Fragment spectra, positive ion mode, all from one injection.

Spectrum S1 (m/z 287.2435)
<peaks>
- 128.0812	9999 C5H10N3O+
- 128.1428	763 C8H18N+
- 160.1686	2515 C9H22NO+
- 196.1685	1501 C12H22NO+ loss of C2H9N3O
- 213.0894	456
- 213.1263	342
- 227.0686	321
- 227.1043	742
- 228.1952	2114 C13H26NO2+ loss of CH5N3
- 238.1902	1348 C13H24N3O+ loss of CH7NO
- 241.1214	648
- 245.1166	301
- 255.1012	266
- 259.1100	428
- 259.1331	321
- 263.9984	276
- 269.0862	372
- 269.1184	410
- 269.1278	294
- 269.1541	489
- 272.1154	501
- 287.2395	4505 C14H31N4O2+ precursor
</peaks>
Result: Ion C14H31N4O2+, likely [M+H]+ of C14H30N4O2; structure open. Retention time: 319 s.

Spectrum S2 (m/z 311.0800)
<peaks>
- 68.0490	55
- 108.0439	649 C6H6NO+
- 155.0686	285
- 156.0109	5288 C6H6NO2S+ (*S(=O)(=O)c1ccc(N)cc1)
- 156.0762	4650 C6H10N3O2+ (*Nc1cc(OC)nc(OC)n1)
- 157.0144	360
- 157.0802	286
- 174.0215	114
- 218.0224	937 C6H8N3O4S+ (*S(=O)(=O)Nc1cc(OC)nc(OC)n1)
- 219.0256	76
- 236.0329	126
- 245.1026	1614 C12H13N4O2+ loss of H2O2S
- 246.1060	252
- 247.1185	53
- 311.0800	9999 C12H15N4O4S+ precursor
</peaks>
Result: [M+H]+ of Sulfadimethoxine (C12H14N4O4S); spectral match. COc1cc(NS(=O)(=O)c2ccc(N)cc2)nc(OC)n1. (Benzenoids / Benzene and substituted derivatives). Retention time: 321 s.

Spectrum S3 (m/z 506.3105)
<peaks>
- 110.0957	3606 C7H12N+
- 152.1431	126
- 180.1386	116
- 414.2973	138
- 432.3090	756 C26H42NO4+ loss of C2H2O3
- 460.3058	53
- 470.2881	438 C28H40NO5+ loss of 2 H2O
- 478.3161	317
- 488.2378	123
- 488.2985	3484 C28H42NO6+ loss of H2O
- 506.3100	9999 C28H44NO7+ precursor
</peaks>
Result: Ion formula probably C28H44NO7+. Retention time: 323 s.

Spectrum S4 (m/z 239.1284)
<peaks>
- 85.0278	4452 C4H5O2+
- 95.0849	2557 C7H11+
- 107.0849	2826 C8H11+
- 125.0955	9999 C8H13O+
- 137.0954	7843 C9H13O+
- 139.0747	3602 C8H11O2+
- 153.0903	2648 C9H13O2+ loss of C4H6O2
- 155.1062	3015 C9H15O2+ loss of C4H4O2
- 161.0955	4101 C11H13O+ loss of C2H6O3
- 163.0747	3862 C10H11O2+ loss of C3H8O2
- 179.0697	3169 C10H11O3+ loss of C3H8O
- 179.1059	9069 C11H15O2+ loss of C2H4O2
- 181.0854	2707 C10H13O3+ loss of C3H6O
- 193.0859	3502 C11H13O3+ loss of C2H6O
- 193.1215	2541 C12H17O2+ loss of CH2O2
- 197.1171	3625 C11H17O3+ loss of C2H2O
- 203.1060	3126 C13H15O2+ loss of 2 H2O
- 211.0735	3000
- 211.1111	6080
- 211.1473	2498
- 221.1155	7889 C13H17O3+ loss of H2O
- 239.1248	4845 C13H19O4+ precursor
</peaks>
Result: Ion C13H19O4+, likely [M+H]+ of C13H18O4; structure open. Retention time: 334 s.

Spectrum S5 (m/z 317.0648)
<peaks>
- 302.0414	1864 C15H10O7+•
- 303.0448	317
- 317.0647	9999 C16H13O7+ precursor
</peaks>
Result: Ion formula C16H13O7+; adduct and structure open. Likely class: Flavonoids. Retention time: 341 s.

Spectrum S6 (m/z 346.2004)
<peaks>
- 95.0850	94 C7H11+
- 118.0490	184 C4H8NO3+
- 169.1003	134 C13H13+
- 176.1269	59
- 211.1470	86 C16H19+
- 229.1577	2054 C16H21O+
- 286.1101	86
- 286.1463	70
- 288.1299	165
- 300.1623	77
- 314.1022	97
- 314.1393	66
- 314.1739	58
- 318.1349	54
- 328.1562	159
- 328.1962	197
- 346.2008	9999 C20H28NO4+ precursor
</peaks>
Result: Ion formula C20H28NO4+; adduct and structure open. Retention time: 348 s.

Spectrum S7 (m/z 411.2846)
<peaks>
- 188.9080	68
- 375.2646	84
- 393.2732	1708 C22H37N2O4+ loss of H2O
- 411.2854	9999 C22H39N2O5+ precursor
</peaks>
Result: Ion formula C22H39N2O5+; adduct and structure open. Retention time: 350 s.

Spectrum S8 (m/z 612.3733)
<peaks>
- 68.0405	415
- 86.0958	342 C5H12N+
- 104.1063	6284 C5H14NO+
- 107.0847	441 C8H11+
- 109.0640	287 C7H9O+
- 121.1007	817 C9H13+
- 132.1011	2373 C6H14NO2+
- 156.1011	1389 C8H14NO2+
- 165.0903	550 C10H13O2+
- 178.1067	412 C7H16NO4+
- 281.1728	307 C16H25O4+
- 286.1638	1289 C14H24NO5+
- 300.1805	479
- 456.2690	438
- 457.2785	288 C24H41O8+
- 520.3589	895
- 538.3743	446
- 553.3280	402
- 554.3275	829
- 576.3542	712
- 594.3617	2851 C32H52NO9+ loss of H2O
- 612.3744	9999 C32H54NO10+ precursor
</peaks>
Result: Ion formula probably C32H54NO10+. Retention time: 358 s.

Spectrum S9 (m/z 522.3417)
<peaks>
- 56.0363	93
- 58.0379	513
- 110.0957	1075 C7H12N+
- 250.1797	68
- 416.3134	378 C26H42NO3+
- 434.3247	1919 C26H44NO4+ loss of C3H4O3
- 486.3180	284 C29H44NO5+ loss of 2 H2O
- 504.3299	2406 C29H46NO6+ loss of H2O
- 522.3405	9999 C29H48NO7+ precursor
</peaks>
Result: Ion formula probably C29H48NO7+. Retention time: 367 s.

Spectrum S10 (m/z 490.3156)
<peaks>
- 91.0350	86
- 104.9792	80
- 105.0564	83
- 107.9433	87
- 110.0959	3640 C7H12N+
- 114.0819	83
- 153.8803	79
- 214.1098	82
- 288.9342	82
- 332.2574	162
- 373.6871	85
- 398.3038	84
- 410.2115	79
- 416.3146	1842 C26H42NO3+ loss of C2H2O3
- 434.8185	80
- 444.3093	174
- 447.6569	114
- 454.2938	249 C28H40NO4+ loss of 2 H2O
- 472.2571	98
- 472.3042	6191 C28H42NO5+ loss of H2O
- 473.3112	81
- 490.3149	9999 C28H44NO6+ precursor
</peaks>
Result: Ion formula C28H44NO6+; adduct and structure open. Retention time: 371 s.

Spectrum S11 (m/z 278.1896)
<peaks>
- 84.0804	328 C5H10N+
- 91.0538	446 C7H7+ benzyl/tropylium
- 105.0694	541 C8H9+
- 106.0727	64
- 117.0694	598 C9H9+
- 118.0727	62
- 155.0851	199 C12H11+
- 179.0852	70 C14H11+ loss of C6H13N
- 191.0851	286 C15H11+ loss of C5H13N
- 192.0885	58
- 193.1005	69
- 205.1008	83 C16H13+ (*C=C1c2ccccc2CCc2ccccc21)
- 207.1164	97
- 218.1082	62
- 233.1320	1981 C18H17+ loss of C2H7N
- 234.1353	567
- 278.1896	9999 C20H24N+ precursor
</peaks>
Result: Amitriptyline, C20H23N, [M+H]+, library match (level 2). SMILES CN(C)CCC=C1c2ccccc2CCc2ccccc21. Class: Benzenoids > Dibenzocycloheptenes. Retention time: 384 s.

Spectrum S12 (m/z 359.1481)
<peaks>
- 81.0693	2207 C6H9+
- 107.0486	1075 C7H7O+
- 109.0641	967 C7H9O+
- 137.0591	9999 C8H9O2+
- 155.0696	1805 C8H11O3+
- 159.0798	375
- 203.0694	3235 C12H11O3+
- 205.0852	1820 C12H13O3+
- 231.0641	499 C13H11O4+
- 243.1002	758 C15H15O3+
- 249.0744	972 C13H13O5+
- 257.1159	469 C16H17O3+
- 267.0850	3051 C13H15O6+ loss of C7H8
- 281.1144	376
- 299.1278	777
- 299.1641	395
- 313.1431	858 C19H21O4+ loss of CH2O2
- 313.1794	406
- 323.1276	446
- 341.1378	2607 C20H21O5+ loss of H2O
- 341.1748	486
- 359.1485	8861 C20H23O6+ precursor
</peaks>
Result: Ion formula C20H23O6+; adduct and structure open. Retention time: 393 s.

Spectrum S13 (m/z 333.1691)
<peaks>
- 119.8913	90
- 139.1109	86 C9H15O+
- 163.1117	115 C11H15O+
- 189.0907	118 C12H13O2+
- 198.1857	121
- 199.1881	112
- 200.1918	207
- 217.0851	781 C13H13O3+
- 241.1213	99 C16H17O2+ loss of C3H8O3
- 245.1170	100 C15H17O3+ loss of C4H8O2
- 273.1077	330
- 273.1461	739
- 277.1058	2053 C15H17O5+ loss of C4H8
- 287.1653	96
- 291.1586	602 C17H23O4+ loss of C2H2O
- 301.1098	116
- 301.1420	592 C18H21O4+ loss of CH4O
- 305.1165	100
- 305.1762	129
- 315.1604	344
- 315.1986	95
- 333.1694	9999 C19H25O5+ precursor
</peaks>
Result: Ion formula C19H25O5+; adduct and structure open. Retention time: 396 s.

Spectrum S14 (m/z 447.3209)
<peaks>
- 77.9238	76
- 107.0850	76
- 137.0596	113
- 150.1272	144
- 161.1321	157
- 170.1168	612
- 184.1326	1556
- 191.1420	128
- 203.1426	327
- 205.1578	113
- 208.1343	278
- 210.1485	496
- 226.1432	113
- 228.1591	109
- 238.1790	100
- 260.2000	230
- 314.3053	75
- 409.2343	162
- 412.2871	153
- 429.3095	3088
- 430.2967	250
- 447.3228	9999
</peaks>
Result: No annotation. Retention time: 399 s.

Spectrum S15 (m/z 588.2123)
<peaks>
- 122.0955	104
- 136.1116	2160 C9H14N+
- 166.1221	1121 C10H16NO+
- 178.1220	227
- 196.1326	9999 C11H18NO2+
- 308.2210	359
- 528.1911	147
- 570.3737	110
</peaks>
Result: Precursor ion composition C22H38NO17+; no structure assigned. Retention time: 404 s.

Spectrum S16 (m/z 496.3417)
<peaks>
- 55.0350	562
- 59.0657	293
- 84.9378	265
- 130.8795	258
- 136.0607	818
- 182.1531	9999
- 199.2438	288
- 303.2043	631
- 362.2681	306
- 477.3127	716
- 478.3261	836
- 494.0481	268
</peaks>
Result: No annotation. Retention time: 406 s.

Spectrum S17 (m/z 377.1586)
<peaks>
- 81.0331	1178 C5H5O+
- 105.0690	338
- 109.0278	9999 C6H5O2+
- 121.0644	474 C8H9O+
- 133.0640	469 C9H9O+
- 137.0595	527 C8H9O2+
- 145.0638	330
- 147.0804	385
- 149.0586	398
- 151.0748	639 C9H11O2+
- 157.0491	460 C7H9O4+
- 161.0590	392
- 163.0745	318
- 167.0701	335
- 175.0750	429 C11H11O2+
- 187.0743	876 C12H11O2+
- 193.0849	350
- 317.1396	440
- 331.1525	610 C19H23O5+ loss of CH2O2
- 359.1480	731 C20H23O6+ loss of H2O
- 359.1852	499
- 377.1576	8828 C20H25O7+ precursor
</peaks>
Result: Ion formula C20H25O7+; adduct and structure open. Retention time: 408 s.

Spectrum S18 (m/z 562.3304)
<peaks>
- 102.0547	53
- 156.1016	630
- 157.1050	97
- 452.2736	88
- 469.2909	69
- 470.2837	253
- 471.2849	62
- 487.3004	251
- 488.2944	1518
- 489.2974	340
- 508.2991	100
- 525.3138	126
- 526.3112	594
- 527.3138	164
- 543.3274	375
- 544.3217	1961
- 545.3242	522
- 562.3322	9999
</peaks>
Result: Unknown. Retention time: 410 s.

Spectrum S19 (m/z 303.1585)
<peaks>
- 69.0330	4025 C4H5O+
- 149.0952	976 C10H13O+
- 151.0748	1337 C9H11O2+
- 173.0954	684 C12H13O+
- 177.0904	959 C11H13O2+
- 201.0905	774 C13H13O2+
- 215.1051	865 C14H15O2+ loss of C4H8O2
- 215.1422	981 C15H19O+ loss of C3H4O3
- 217.1207	866 C14H17O2+ loss of C4H6O2
- 219.1007	2458 C13H15O3+ loss of C5H8O
- 225.1264	858 C16H17O+ loss of C2H6O3
- 229.1216	945 C15H17O2+ loss of C3H6O2
- 243.1013	1645 C15H15O3+ loss of C3H8O
- 243.1369	6069 C16H19O2+ loss of C2H4O2
- 245.1160	2289 C15H17O3+ loss of C3H6O
- 257.1158	683 C16H17O3+ loss of C2H6O
- 257.1524	2018 C17H21O2+ loss of CH2O2
- 261.1475	1837 C16H21O3+ loss of C2H2O
- 271.1306	731
- 285.1476	2641 C18H21O3+ loss of H2O
- 285.1837	823
- 303.1594	9999 C18H23O4+ precursor
</peaks>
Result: Ion formula C18H23O4+; adduct and structure open. Retention time: 414 s.

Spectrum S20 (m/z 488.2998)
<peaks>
- 56.9887	77
- 93.0699	84
- 110.0959	2849 C7H12N+
- 150.1280	262 C10H16N+
- 156.1017	212 C8H14NO2+
- 159.1016	84
- 160.1841	83
- 170.7955	77
- 175.8728	78
- 200.1278	117
- 215.8702	76
- 244.1696	125
- 330.2436	140
- 349.1215	126
- 351.0476	82
- 414.2986	1997 C26H40NO3+ loss of C2H2O3
- 452.2821	231
- 460.3107	129
- 470.2292	275
- 470.2886	5263 C28H40NO5+ loss of H2O
- 481.0027	76
- 488.2976	9999 C28H42NO6+ precursor
</peaks>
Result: Ion formula C28H42NO6+; adduct and structure open. Retention time: 418 s.

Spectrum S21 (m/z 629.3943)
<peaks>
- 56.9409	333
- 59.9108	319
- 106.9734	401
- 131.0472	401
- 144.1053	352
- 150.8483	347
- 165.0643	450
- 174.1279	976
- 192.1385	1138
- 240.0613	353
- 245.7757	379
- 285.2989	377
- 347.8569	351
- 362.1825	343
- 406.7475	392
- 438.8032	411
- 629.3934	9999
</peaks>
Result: Unknown. Retention time: 420 s.

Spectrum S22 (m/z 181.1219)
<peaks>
- 93.0692	56 C7H9+ loss of C4H8O2
- 95.0850	77 C7H11+ loss of C4H6O2
- 107.0850	134 C8H11+ loss of C3H6O2
- 121.0641	116
- 121.1005	176 C9H13+ loss of C2H4O2
- 123.0797	64 C8H11O+ loss of C3H6O
- 125.0592	85 C7H9O2+ loss of C4H8
- 135.0800	85
- 135.1163	452 C10H15+ loss of CH2O2
- 139.0748	158 C8H11O2+ loss of C3H6
- 145.1006	97 C11H13+ loss of 2 H2O
- 163.0753	81
- 163.1111	659 C11H15O+ loss of H2O
- 166.0771	97
- 181.1214	9999 C11H17O2+ precursor
</peaks>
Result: C11H16O2, [M+H]+: Dihydroactinidiolide or an isomer (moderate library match). CC1(C)CCCC2(C)OC(=O)C=C12. (Organoheterocyclic compounds / Benzofurans). Retention time: 422 s.

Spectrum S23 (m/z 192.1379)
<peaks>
- 100.0751	157 C5H10NO+ loss of C7H8
- 119.0485	2536 C8H7O+ loss of C4H11N
- 192.1375	9999 C12H18NO+ precursor
</peaks>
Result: Ion formula C12H18NO+; adduct and structure open. Likely class: Benzene and substituted derivatives. Retention time: 423 s.

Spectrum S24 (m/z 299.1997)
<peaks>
- 109.0644	74 C7H9O+
- 135.1163	57 C10H15+
- 137.0956	78 C9H13O+
- 161.1320	145 C12H17+
- 163.0747	53 C10H11O2+
- 163.1109	56 C11H15O+
- 203.1425	128 C14H19O+ loss of C6H8O
- 225.1268	50 C16H17O+ loss of C4H10O
- 229.1217	164 C15H17O2+ loss of C5H10
- 239.1067	77
- 239.1429	89 C17H19O+ loss of C3H8O
- 241.1584	50 C17H21O+ loss of C3H6O
- 243.1373	94 C16H19O2+ loss of C4H8
- 255.1736	97 C18H23O+ loss of C2H4O
- 256.1815	617 C18H24O+•
- 257.1890	496 C18H25O+ loss of C2H2O
- 258.1926	63
- 281.1543	82
- 281.1877	66
- 299.1995	9999 C20H27O2+ precursor
</peaks>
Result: Ion formula C20H27O2+; adduct and structure open. Retention time: 443 s.

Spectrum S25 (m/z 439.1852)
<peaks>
- 243.1127	610 C14H15N2O2+
- 311.1380	312
- 323.1379	1988 C19H19N2O3+
- 337.1533	710 C20H21N2O3+
- 347.1372	563 C21H19N2O3+ loss of C3H8O3
- 353.1480	222
- 361.1531	1511 C22H21N2O3+ loss of C2H6O3
- 363.1684	193
- 365.1140	121
- 365.1481	9999 C21H21N2O4+ loss of C3H6O2
- 366.1516	213
- 379.1628	635 C22H23N2O4+ loss of C2H4O2
- 389.1470	690 C23H21N2O4+ loss of CH6O2
- 395.1938	259
- 397.1743	2961 C22H25N2O5+ loss of C2H2O
- 407.1575	650 C23H23N2O5+ loss of CH4O
- 421.1729	771 C24H25N2O5+ loss of H2O
</peaks>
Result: Ion C24H27N2O6+, likely [M+H]+ of C24H26N2O6; structure open. Retention time: 450 s.

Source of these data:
Source given for the study: environmental samples
Acquired on: LTQ Orbitrap Elite
This injection: setting: coastal pier, diel sampling; method: positive mode DDA LC-MS/MS, LTQ Orbitrap Elite; material: seawater dissolved organic matter; extract: PPL solid-phase extraction
Study: Scripps Diel Pier Study 2022 DOM Positive Mode
